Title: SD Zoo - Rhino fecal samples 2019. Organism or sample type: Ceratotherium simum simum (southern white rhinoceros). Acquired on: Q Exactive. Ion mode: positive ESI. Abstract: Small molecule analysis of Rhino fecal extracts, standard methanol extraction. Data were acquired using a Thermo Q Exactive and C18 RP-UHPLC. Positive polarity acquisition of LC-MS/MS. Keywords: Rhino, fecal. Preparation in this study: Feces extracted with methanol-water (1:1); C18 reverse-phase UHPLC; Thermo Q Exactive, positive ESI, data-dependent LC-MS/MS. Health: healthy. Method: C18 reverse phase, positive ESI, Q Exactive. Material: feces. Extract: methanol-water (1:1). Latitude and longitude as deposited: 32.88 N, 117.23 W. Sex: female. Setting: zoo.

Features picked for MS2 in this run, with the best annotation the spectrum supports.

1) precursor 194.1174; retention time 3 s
58.0656	145	C3H8N+
84.9599	46
102.9702	12
107.0488	17
135.0440	583	C8H7O2+ loss of C3H9N
136.0472	25
194.1175	999	precursor
Composition C11H16NO2+; not identified further. Confidence 1.00.
Structure candidates for C11H16NO2 [M]+, most likely first: (4-carboxyphenyl)methyl-trimethylazanium, C[N+](C)(C)Cc1ccc(C(=O)O)cc1 0.32 | (3-carboxyphenyl)methyl-trimethylazanium, C[N+](C)(C)Cc1cccc(C(=O)O)c1 0.05 | none of these 0.63

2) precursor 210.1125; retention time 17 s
55.0545	96	C4H7+
80.0496	33	C5H6N+
83.0491	52	C5H7O+
87.0441	189	C4H7O2+
94.0650	56	C6H8N+
101.0597	237	C5H9O2+
106.0649	27	C7H8N+
110.0600	456	C6H8NO+
120.0808	33	C8H10N+ loss of C3H6O3
123.0547	29
124.0756	244	C7H10NO+ loss of C4H6O2
125.0703	32
139.0972	27
146.0188	30
148.0750	41	C9H10NO+ loss of C2H6O2
150.0544	125	C8H8NO2+ loss of C3H8O
151.0389	31	C8H7O3+ loss of C3H9N
166.0616	27
166.0860	142	C9H12NO2+ loss of C2H4O
182.9904	40
192.0651	38
210.1117	999	precursor
C11H16NO3+; most likely C11H15NO3 as [M+H]+. No structure assigned. Confidence 0.78.

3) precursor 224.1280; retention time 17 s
55.0547	198	C4H7+
74.0602	47	C3H8NO+
83.0492	152	C5H7O+
84.0808	44	C5H10N+
87.0441	490	C4H7O2+
93.0696	65	C7H9+
96.0442	52	C5H6NO+
101.0597	362	C5H9O2+
123.0552	195
124.0393	467	C6H6NO2+
124.0757	396	C7H10NO+
137.0708	88
138.0547	505	C7H8NO2+ loss of C5H10O
138.0910	90	C8H12NO+ loss of C4H6O2
139.0859	62
164.9302	50
188.0913	68
205.0979	61
206.1012	57
207.0760	60
207.1132	44
224.1270	999	precursor
Composition C12H18NO3+; not identified further. Confidence 0.98.

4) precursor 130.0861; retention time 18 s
56.0499	39
60.0560	43
70.0654	827	C4H8N+ loss of C2H4O2
71.0494	54	C4H7O+ loss of C2H5NO
72.0810	43	C4H10N+ loss of C2H2O2
84.0444	920	C4H6NO+ loss of C2H6O
84.0808	999	C5H10N+ loss of CH2O2
85.0841	25
98.9842	27
112.0757	26
112.0870	29
112.1119	30
130.0862	630	precursor
Composition C6H12NO2+; not identified further. Class: Carboxylic acids and derivatives. Confidence 1.00.

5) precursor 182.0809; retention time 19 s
87.0441	936	C4H7O2+ loss of C5H5NO
88.0477	21
96.0443	925	C5H6NO+ loss of C4H6O2
97.0476	22
110.0599	50	C6H8NO+ loss of C3H4O2
119.0488	24
120.0442	26
120.0807	20
123.0439	39	C7H7O2+ loss of C2H5NO
124.0389	20
136.0756	116	C8H10NO+ loss of CH2O2
138.0549	189	C7H8NO2+ loss of C2H4O
147.0436	20
152.0704	20
158.9721	78
159.0131	23
164.0704	56	C9H10NO2+ loss of H2O
165.0543	31
174.9849	24
176.9850	37
182.0809	999	precursor
Composition C9H12NO3+; not identified further. Confidence 1.00.
Structure candidates for C9H11NO3 [M+H]+, most likely first: 4-(4-oxo-1-pyridinyl)butanoic acid, O=C(O)CCCn1ccc(=O)cc1 0.06 | 4-(2-oxo-1-pyridinyl)butanoic acid, O=C(O)CCCn1ccccc1=O 0.04 | O=C([O-])CCC[n+]1cccc(O)c1 (in silico) 0.04 | none of these 0.86
